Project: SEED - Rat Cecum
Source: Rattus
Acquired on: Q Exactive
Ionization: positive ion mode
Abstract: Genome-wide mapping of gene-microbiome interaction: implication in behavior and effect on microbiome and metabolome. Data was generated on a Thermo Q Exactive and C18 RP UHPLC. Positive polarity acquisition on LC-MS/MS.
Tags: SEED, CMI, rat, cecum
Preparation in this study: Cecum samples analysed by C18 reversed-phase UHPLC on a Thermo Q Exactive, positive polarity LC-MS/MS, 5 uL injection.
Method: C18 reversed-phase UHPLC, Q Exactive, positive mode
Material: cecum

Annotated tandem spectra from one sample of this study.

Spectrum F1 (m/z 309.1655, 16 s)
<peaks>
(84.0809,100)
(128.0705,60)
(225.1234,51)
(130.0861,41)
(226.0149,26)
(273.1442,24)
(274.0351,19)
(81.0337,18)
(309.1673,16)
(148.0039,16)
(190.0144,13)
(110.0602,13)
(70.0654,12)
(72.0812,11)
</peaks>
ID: C12H25N2O7+; most likely C12H24N2O7 as [M+H]+. No structure assigned.
Annotated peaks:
  309.1673 C12H25N2O7+ precursor
  273.1442 C12H21N2O5+ loss of 2 H2O
  225.1234 C11H17N2O3+ loss of CH8O4
  130.0861 C6H12NO2+
  128.0705 C6H10NO2+
  110.0602 C6H8NO+
  84.0809 C5H10N+
  81.0337 C5H5O+
  72.0812 C4H10N+
  70.0654 C4H8N+
Chance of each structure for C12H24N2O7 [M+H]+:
  fructosyl-lysine, NC(CCCCNCC(=O)C(O)C(O)C(O)CO)C(=O)O: 0.27
  NCCCCC(NCC(=O)C(O)C(O)C(O)CO)C(=O)O: 0.08
  NCCCCC(NCC1(O)OC(CO)C(O)C1O)C(=O)O: 0.07
  e-Fructoselysine, NC(CCCCNCC1(O)OC(CO)C(O)C1O)C(=O)O: 0.05
  Glucoselysine, NC(CCCCNC1C(O)OC(CO)C(O)C1O)C(=O)O: 0.03
  none of these: 0.50

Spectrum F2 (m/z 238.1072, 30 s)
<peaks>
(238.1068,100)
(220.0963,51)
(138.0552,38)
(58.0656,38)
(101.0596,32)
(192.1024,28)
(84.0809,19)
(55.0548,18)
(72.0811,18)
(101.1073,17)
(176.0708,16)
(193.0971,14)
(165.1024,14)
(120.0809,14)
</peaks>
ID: C12H16NO4+; most likely C12H15NO4 as [M+H]+. No structure assigned.
Annotated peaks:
  238.1068 C12H16NO4+ precursor
  220.0963 C12H14NO3+ loss of H2O
  192.1024 C11H14NO2+ loss of CH2O2
  176.0708 C10H10NO2+ loss of C2H6O2
  138.0552 C7H8NO2+
  120.0809 C8H10N+
  101.0596 C5H9O2+
  84.0809 C5H10N+
  72.0811 C4H10N+
  58.0656 C3H8N+
  55.0548 C4H7+
Chance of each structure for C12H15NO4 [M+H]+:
  4-(4-carboxybutylamino)benzoic acid, O=C(O)CCCCNc1ccc(C(=O)O)cc1: 0.16
  none of these: 0.84

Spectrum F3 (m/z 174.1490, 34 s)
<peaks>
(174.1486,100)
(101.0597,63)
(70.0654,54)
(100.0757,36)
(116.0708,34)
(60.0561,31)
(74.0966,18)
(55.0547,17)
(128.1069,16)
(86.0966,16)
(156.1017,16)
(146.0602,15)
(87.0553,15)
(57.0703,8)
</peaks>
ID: C9H20NO2+; most likely C9H19NO2 as [M+H]+. No structure assigned.
Annotated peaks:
  174.1486 C9H20NO2+ precursor
  128.1069 C7H14NO+ loss of C2H6O
  116.0708 C5H10NO2+ loss of C4H10
  101.0597 C5H9O2+ loss of C4H11N
  100.0757 C5H10NO+ loss of C4H10O
  86.0966 C5H12N+ loss of C4H8O2
  74.0966 C4H12N+
  70.0654 C4H8N+
  57.0703 C4H9+
  55.0547 C4H7+

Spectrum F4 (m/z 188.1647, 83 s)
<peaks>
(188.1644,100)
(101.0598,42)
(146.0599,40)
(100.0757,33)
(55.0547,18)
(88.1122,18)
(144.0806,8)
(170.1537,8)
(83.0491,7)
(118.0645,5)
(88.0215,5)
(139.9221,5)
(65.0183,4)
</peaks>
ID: C10H22NO2+; most likely C10H21NO2 as [M+H]+. No structure assigned.
Annotated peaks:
  188.1644 C10H22NO2+ precursor
  170.1537 C10H20NO+ loss of H2O
  101.0598 C5H9O2+ loss of C5H13N
  100.0757 C5H10NO+ loss of C5H12O
  88.1122 C5H14N+
  83.0491 C5H7O+
  55.0547 C4H7+

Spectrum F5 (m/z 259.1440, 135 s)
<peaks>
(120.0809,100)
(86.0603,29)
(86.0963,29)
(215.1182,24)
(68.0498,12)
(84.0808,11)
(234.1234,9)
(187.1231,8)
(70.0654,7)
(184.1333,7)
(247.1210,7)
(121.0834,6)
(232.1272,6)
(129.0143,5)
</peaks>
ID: Ion formula probably C15H19N2O2+.
Annotated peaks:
  215.1182 C13H15N2O+ loss of C2H4O
  187.1231 C12H15N2+ loss of C3H4O2
  120.0809 C8H10N+
  86.0963 C5H12N+
  86.0603 C4H8NO+
  84.0808 C5H10N+
  70.0654 C4H8N+
  68.0498 C4H6N+
